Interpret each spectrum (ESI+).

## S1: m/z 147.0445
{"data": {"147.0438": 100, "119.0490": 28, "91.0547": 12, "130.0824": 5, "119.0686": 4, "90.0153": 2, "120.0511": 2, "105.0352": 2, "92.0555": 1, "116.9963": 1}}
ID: The ion is C9H7O2+. Estimated probability 0.95. Observed at 2.7 min.
Fragment ions: 147.0438 = precursor | 119.0490 = C8H7O+ (CO lost) | 91.0547 = C7H7+ (C2O2 lost)

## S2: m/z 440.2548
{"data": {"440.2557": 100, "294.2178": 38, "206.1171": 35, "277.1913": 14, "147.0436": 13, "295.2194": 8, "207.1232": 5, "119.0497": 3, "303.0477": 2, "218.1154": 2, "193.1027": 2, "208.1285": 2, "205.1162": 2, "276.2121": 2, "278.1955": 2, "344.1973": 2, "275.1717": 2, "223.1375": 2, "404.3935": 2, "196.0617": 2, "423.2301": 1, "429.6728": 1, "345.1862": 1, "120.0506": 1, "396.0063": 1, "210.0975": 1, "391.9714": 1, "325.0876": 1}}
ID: Likely formula C25H33N3O4 ([M+H]+, ion C25H34N3O4+). Estimated probability 0.96. Observed at 2.6 min.
Fragment ions: 440.2557 = precursor | 344.1973 = C19H26N3O3+ (C6H8O lost) | 294.2178 = C16H28N3O2+ | 277.1913 = C16H25N2O2+ | 218.1154 = C8H16N3O4+ | 206.1171 = C12H16NO2+ | 193.1027 = C15H13+ | 147.0436 = C9H7O2+ | 119.0497 = C8H7O+
Ranked candidates for C25H33N3O4 [M+H]+: NCCCCN(CCCNC(=O)CCc1ccc(O)cc1)C(=O)C=Cc1ccc(O)cc1 (in silico) (13%) | O=C(C=Cc1ccc(O)cc1)NCCCCNCCCNC(=O)CCc1ccc(O)cc1 (in silico) (9%) | not listed (78%)

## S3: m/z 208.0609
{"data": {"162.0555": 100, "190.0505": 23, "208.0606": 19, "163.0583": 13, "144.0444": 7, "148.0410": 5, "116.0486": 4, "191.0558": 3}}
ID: Likely formula C10H9NO4 ([M+H]+, ion C10H10NO4+). Estimated probability 0.98. Observed at 1.5 min.
Fragment ions: 208.0606 = precursor | 190.0505 = C10H8NO3+ (H2O lost) | 162.0555 = C9H8NO2+ (CH2O2 lost) | 144.0444 = C9H6NO+ (CH2O2 + H2O lost) | 116.0486 = C8H6N+ (C2H4O4 lost)
Ranked candidates for C10H9NO4 [M+H]+: 2-(6-hydroxy-2-oxo-1,3-dihydroindol-3-yl)acetic acid, O=C(O)CC1C(=O)Nc2cc(O)ccc21 (8%) | 2-(7-hydroxy-2-oxo-1,3-dihydroindol-3-yl)acetic acid, O=C(O)CC1C(=O)Nc2c(O)cccc21 (7%) | 2-(5-hydroxy-2-oxo-1,3-dihydroindol-3-yl)acetic acid, O=C(O)CC1C(=O)Nc2ccc(O)cc21 (in silico) (5%) | not listed (80%)

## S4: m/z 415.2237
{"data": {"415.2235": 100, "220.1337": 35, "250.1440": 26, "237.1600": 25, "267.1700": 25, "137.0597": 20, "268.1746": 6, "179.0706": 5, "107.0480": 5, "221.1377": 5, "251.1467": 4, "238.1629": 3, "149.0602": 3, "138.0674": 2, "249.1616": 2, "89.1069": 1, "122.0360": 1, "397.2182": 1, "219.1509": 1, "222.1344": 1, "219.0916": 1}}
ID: Likely formula C23H30N2O5 ([M+H]+, ion C23H31N2O5+). Estimated probability 0.99. Observed at 3.1 min.
Fragment ions: 415.2235 = precursor | 267.1700 = C14H23N2O3+ | 250.1440 = C14H20NO3+ | 237.1600 = C13H21N2O2+ | 220.1337 = C13H18NO2+ | 179.0706 = C10H11O3+ | 149.0602 = C9H9O2+ | 137.0597 = C8H9O2+ | 107.0480 = C7H7O+
Ranked candidates for C23H30N2O5 [M+H]+: COc1cc(CCC(=O)NCCCCNC(=O)CCc2ccc(O)cc2)ccc1O (in silico) (20%) | not listed (80%)

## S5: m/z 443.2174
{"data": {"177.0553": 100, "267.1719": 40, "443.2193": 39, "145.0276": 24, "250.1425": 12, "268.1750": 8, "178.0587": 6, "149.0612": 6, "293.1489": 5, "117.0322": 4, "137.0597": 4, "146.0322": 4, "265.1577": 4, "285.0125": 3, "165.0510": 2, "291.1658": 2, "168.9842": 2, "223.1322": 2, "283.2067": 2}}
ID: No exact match. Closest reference: Diferuloyl putrescine, COc1cc(C=CC(=O)NCCCCNC(=O)C=Cc2ccc(O)c(OC)c2)ccc1O ([M+H]+ 441.2020), shifted by +2.0157 (+H2). That gives C24H30N2O6 ([M+H]+). Reads as two more hydrogens (a reduced form). Treat the relationship as a lead only. Observed at 3.3 min.
Fragment ions: 443.2193 = precursor | 293.1489 = C15H21N2O4+ | 267.1719 = C14H23N2O3+ | 265.1577 = C19H21O+ | 250.1425 = C14H20NO3+ | 177.0553 = C10H9O3+ | 149.0612 = C9H9O2+ | 145.0276 = C9H5O2+ | 117.0322 = C8H5O+

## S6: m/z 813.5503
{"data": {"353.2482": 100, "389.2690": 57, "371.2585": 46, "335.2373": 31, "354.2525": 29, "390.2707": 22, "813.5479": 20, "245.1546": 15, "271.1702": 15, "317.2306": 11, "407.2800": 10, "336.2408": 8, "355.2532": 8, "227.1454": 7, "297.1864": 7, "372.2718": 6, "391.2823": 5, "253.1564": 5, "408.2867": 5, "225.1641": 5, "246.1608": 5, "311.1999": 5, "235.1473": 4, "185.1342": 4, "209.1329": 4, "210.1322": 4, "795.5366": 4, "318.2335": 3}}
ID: The ion is C48H77O10+. Estimated probability 1.00. Observed at 4.2 min.
Fragment ions: 813.5479 = precursor | 407.2800 = C24H39O5+ | 391.2823 = C24H39O4+ | 389.2690 = C24H37O4+ | 371.2585 = C24H35O3+ | 353.2482 = C24H33O2+ | 335.2373 = C24H31O+ | 317.2306 = C17H33O5+ | 311.1999 = C21H27O2+ | 297.1864 = C20H25O2+ | 271.1702 = C18H23O2+ | 245.1546 = C16H21O2+ | 235.1473 = C18H19+ | 225.1641 = C17H21+ | 185.1342 = C14H17+

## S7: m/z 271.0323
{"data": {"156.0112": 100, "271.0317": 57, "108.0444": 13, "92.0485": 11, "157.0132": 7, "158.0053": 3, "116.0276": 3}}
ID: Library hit: sulfamethizole; C9H10N4O2S2; [M+H]+; Cc1nnc(NS(=O)(=O)c2ccc(N)cc2)s1. Observed at 2.2 min.
Fragment ions: 271.0317 = precursor | 156.0112 = C6H6NO2S+ (piece *S(=O)(=O)c1ccc(N)cc1) | 116.0276 = C3H6N3S+ | 108.0444 = C6H6NO+ | 92.0485 = C6H6N+ (piece *c1ccc(N)cc1)

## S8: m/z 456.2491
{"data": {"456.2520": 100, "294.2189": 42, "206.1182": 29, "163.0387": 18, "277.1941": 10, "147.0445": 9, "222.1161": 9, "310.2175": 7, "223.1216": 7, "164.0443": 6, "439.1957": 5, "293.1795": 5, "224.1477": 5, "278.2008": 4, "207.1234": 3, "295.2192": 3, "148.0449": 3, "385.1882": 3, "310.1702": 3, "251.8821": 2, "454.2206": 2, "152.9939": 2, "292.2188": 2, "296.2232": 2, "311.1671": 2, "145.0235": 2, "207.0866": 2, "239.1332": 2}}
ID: Likely formula C25H33N3O5 ([M+H]+, ion C25H34N3O5+). Estimated probability 0.93. Observed at 2.5 min.
Fragment ions: 456.2520 = precursor | 310.2175 = C21H28NO+ | 295.2192 = C20H27N2+ | 294.2189 = C16H28N3O2+ | 277.1941 = C21H25+ | 224.1477 = C9H22NO5+ | 223.1216 = C15H15N2+ | 206.1182 = C12H16NO2+ | 163.0387 = C9H7O3+ | 147.0445 = C9H7O2+ | 145.0235 = C4H5N2O4+

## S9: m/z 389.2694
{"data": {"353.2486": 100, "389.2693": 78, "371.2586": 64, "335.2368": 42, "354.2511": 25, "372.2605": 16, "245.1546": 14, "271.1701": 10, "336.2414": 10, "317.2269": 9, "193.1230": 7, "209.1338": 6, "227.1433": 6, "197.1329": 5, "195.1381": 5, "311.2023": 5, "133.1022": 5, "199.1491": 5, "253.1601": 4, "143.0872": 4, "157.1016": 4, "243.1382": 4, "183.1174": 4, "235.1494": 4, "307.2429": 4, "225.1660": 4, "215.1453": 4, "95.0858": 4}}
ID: The ion is C24H37O4+. Likely class: Steroids and steroid derivatives. May be an in-source fragment. Estimated probability 1.00. Observed at 4.2 min.
Fragment ions: 389.2693 = precursor | 371.2586 = C24H35O3+ (H2O lost) | 353.2486 = C24H33O2+ (2 H2O lost) | 335.2368 = C24H31O+ (3 H2O lost) | 317.2269 = C24H29+ (H8O4 lost) | 311.2023 = C21H27O2+ (C3H10O2 lost) | 307.2429 = C23H31+ (CH6O4 lost) | 271.1701 = C18H23O2+ | 245.1546 = C16H21O2+ | 243.1382 = C16H19O2+ | 227.1433 = C16H19O+ | 209.1338 = C16H17+ | 199.1491 = C15H19+ | 197.1329 = C15H17+ | 195.1381 = C12H19O2+ | 193.1230 = C12H17O2+ | 183.1174 = C14H15+ | 157.1016 = C12H13+ | 133.1022 = C10H13+

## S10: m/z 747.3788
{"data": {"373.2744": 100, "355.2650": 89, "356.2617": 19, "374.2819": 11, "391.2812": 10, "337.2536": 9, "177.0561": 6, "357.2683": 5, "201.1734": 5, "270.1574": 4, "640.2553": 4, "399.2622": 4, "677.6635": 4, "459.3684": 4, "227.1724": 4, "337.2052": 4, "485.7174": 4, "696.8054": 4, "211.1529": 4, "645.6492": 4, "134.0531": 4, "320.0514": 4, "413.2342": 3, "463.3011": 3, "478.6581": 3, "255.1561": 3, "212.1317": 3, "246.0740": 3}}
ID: Likely formula C36H58O16 ([M+H]+, ion C36H59O16+). Likely class: Steroids and steroid derivatives. Estimated probability 0.94. Observed at 3.9 min.
Fragment ions: 399.2622 = C18H39O9+ | 391.2812 = C24H39O4+ | 373.2744 = C24H37O3+ | 355.2650 = C24H35O2+ | 337.2536 = C24H33O+ | 177.0561 = C10H9O3+
Ranked candidates for C36H58O16 [M+H]+: CC(CCC(=O)O)C1CCC2C3C(O)CC4CC(OC5OC(C(=O)O)C(OC6OC(CO)C(O)C(O)C6O)C(O)C5O)CCC4(C)C3CC(O)C12C (in silico) (9%) | CC(CCC(=O)O)C1CCC2C3C(O)CC4CC(OC5OC(C(=O)O)C(O)C(OC6OC(CO)C(O)C(O)C6O)C5O)CCC4(C)C3CC(O)C12C (in silico) (7%) | not listed (84%)

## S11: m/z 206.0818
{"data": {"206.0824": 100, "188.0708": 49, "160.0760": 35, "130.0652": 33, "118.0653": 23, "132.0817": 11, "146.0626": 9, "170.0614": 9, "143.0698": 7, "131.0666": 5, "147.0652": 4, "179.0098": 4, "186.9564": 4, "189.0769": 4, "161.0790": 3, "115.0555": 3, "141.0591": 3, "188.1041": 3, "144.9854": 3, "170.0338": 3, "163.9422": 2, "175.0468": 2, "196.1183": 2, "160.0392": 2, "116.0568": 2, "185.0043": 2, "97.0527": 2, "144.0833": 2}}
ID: Level 3: C11H11NO3 | [M+H]+ | Indolelactic acid or isomer | O=C(O)C(O)Cc1c[nH]c2ccccc12. Observed at 2.6 min.
Fragment ions: 206.0824 = precursor | 188.0708 = C11H10NO2+ (H2O lost) | 170.0614 = C11H8NO+ (2 H2O lost) | 160.0760 = C10H10NO+ (CH2O2 lost) | 132.0817 = C9H10N+ (C2H2O3 lost) | 130.0652 = C9H8N+ (C2H4O3 lost) | 118.0653 = C8H8N+ (C3H4O3 lost) | 115.0555 = C9H7+ (C2H5NO3 lost)

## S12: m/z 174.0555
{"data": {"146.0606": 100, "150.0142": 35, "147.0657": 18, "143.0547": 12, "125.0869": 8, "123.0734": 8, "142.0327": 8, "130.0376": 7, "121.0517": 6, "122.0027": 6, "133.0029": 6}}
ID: Likely formula C10H7NO2 ([M+H]+, ion C10H8NO2+). Estimated probability 0.90. Observed at 2.2 min.
Fragment ions: 146.0606 = C9H8NO+ (CO lost)
Ranked candidates for C10H7NO2 [M+H]+: N-Phenylmaleimide, O=C1C=CC(=O)N1c1ccccc1 (15%) | not listed (85%)

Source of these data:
Species: Homo sapiens
MS platform: impact
Method: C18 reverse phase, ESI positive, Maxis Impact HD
Material: feces
Time: day 18
Clinical group: healthy
Extract: ethanol-water (9:1)
Project: Malawi Legume Study
